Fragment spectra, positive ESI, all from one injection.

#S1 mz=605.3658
327.203 309 C15H27N4O4+
261.160 112 C15H21N2O2+
233.165 191 C14H21N2O+
214.119 743 C9H16N3O3+
186.124 999 C8H16N3O2+
169.098 130 C8H13N2O2+
140.068 529
120.081 308 C8H10N+
86.097 562 C5H12N+
72.082 204 C4H10N+
Assignment: Likely formula C30H48N6O7 ([M+H]+, ion C30H49N6O7+). (p = 0.97). Eluted at 3.7 min.

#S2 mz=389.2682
389.271 450 C24H37O4+ precursor
371.259 892 C24H35O3+ (loss of H2O)
353.247 999 C24H33O2+ (loss of 2 H2O)
255.211 410 C19H27+
169.086 290 C9H13O3+
161.132 311 C12H17+
159.117 399 C12H15+
147.117 354 C11H15+
145.101 296 C11H13+
133.101 336 C10H13+
Assignment: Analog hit: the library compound | CC(C(O)CC(=O)O)C1CCC2C3C(O)CC4CC(O)CCC4(C)C3CCC12C | [M+H-H2O]+ | delta -2.0157 | -H2. Ion formula C24H37O4+. Treat the relationship as a lead only. Eluted at 3.8 min.

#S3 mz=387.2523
387.253 999 C24H35O4+ precursor
369.243 630 C24H33O3+ (loss of H2O)
351.232 419 C24H31O2+ (loss of 2 H2O)
333.220 129
323.236 191 C23H31O+ (loss of CH2O2 + H2O)
159.117 139 C12H15+
157.102 159 C12H13+
147.117 149 C11H15+
95.086 218 C7H11+
81.071 149 C6H9+
Assignment: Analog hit: Dehydrocholic acid | CC(CCC(=O)O)C1CCC2C3C(=O)CC4CC(=O)CCC4(C)C3CC(=O)C12C | [M+H]+ | delta -15.9949 | -O. That gives C24H34O4 ([M+H]+). The formula is firmer than the structure. Eluted at 3.8 min.

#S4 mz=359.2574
359.257 402 C23H35O3+ precursor
341.247 999 C23H33O2+ (loss of H2O)
323.237 269 C23H31O+ (loss of 2 H2O)
173.133 232 C13H17+
161.133 272 C12H17+
159.117 414 C12H15+
147.117 267 C11H15+
133.102 212 C10H13+
121.101 225 C9H13+
119.086 212 C9H11+
Assignment: Level 3: related to the [M+H]+ ion of 9-acetyl-17-hydroxy-10,14-dimethyl-20-oxahexacyclo[11.9.0.0<2,10>.0<4,9>.0<14, 19>.0<19,21>]docosane, CC(=O)C12CCCCC1CC1C3CC4OC45CC(O)CCC5(C)C3CCC12C, with -C2H4 (-28.0313 Da). Formula C23H34O3, [M+H]+. The scaffold is a hypothesis. Eluted at 4.1 min.

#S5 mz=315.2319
315.232 999 C21H31O2+ precursor
297.222 304 C21H29O+ (loss of H2O)
279.210 147
255.211 122 C19H27+ (loss of C2H4O2)
159.117 125 C12H15+
147.117 171 C11H15+
145.101 112 C11H13+
135.117 173 C10H15+
119.086 133 C9H11+
107.086 114 C8H11+
Assignment: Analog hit: pregnenolone | CC(=O)C1CCC2C3CC=C4CC(O)CCC4(C)C3CCC12C | [M+H]+ | delta -2.0157 | -H2. Likely C21H30O2, observed as [M+H]+. Most simply two fewer hydrogens (one more ring or double bond), position undetermined. The scaffold is a hypothesis. Eluted at 4.3 min.

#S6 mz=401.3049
401.308 999 C26H41O3+ precursor
383.296 432 C26H39O2+ (loss of H2O)
365.284 144 C26H37O+ (loss of 2 H2O)
159.117 190 C12H15+
147.117 157 C11H15+
145.101 150 C11H13+
133.101 144 C10H13+
129.092 290 C7H13O2+
107.086 186 C8H11+
95.086 271 C7H11+
Assignment: Level 3: related to the [M+H-2H2O]+ ion of cholic acid, CC(CCC(=O)O)C1CCC2C3C(O)CC4CC(O)CCC4(C)C3CC(O)C12C, with +C2H4 (+28.0313 Da). Ion formula C26H41O3+. The scaffold is a hypothesis. Eluted at 4.3 min.

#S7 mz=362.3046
362.306 999 C23H40NO2+ precursor
270.243 216 C16H32NO2+ (loss of C7H8)
221.861 56
121.101 92 C9H13+
91.055 447 C7H7+
58.066 189 C3H8N+
Assignment: Likely formula C23H40NO2 ([M]+, ion C23H40NO2+). (p = 0.97). Eluted at 5.0 min.
Chance of each structure for C23H40NO2 [M]+: benzyl-(2-dodecoxy-2-oxoethyl)-dimethylazanium, CCCCCCCCCCCCOC(=O)C[N+](C)(C)Cc1ccccc1 0.35 | C[N+](C)(CCCCCCCCCCCCCC(=O)O)Cc1ccccc1 0.10 | other 0.55

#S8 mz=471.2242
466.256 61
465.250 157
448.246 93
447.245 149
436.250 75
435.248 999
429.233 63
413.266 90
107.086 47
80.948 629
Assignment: No confident match or formula. Eluted at 5.4 min.

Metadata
Organism or sample type: Rattus norvegicus
Acquired on: Q Exactive
This injection: latitude and longitude as deposited: 42.06 N, 87.67 W; method: C18 reverse phase, positive mode, Q Exactive; material: feces; time: time point 4; extract: methanol-water methanol-water (1:1); treatment: control diet; strain: Sprague Dawley; sleep: ad libitum
Title: ONR Primary - Stool and Plasma
Accession: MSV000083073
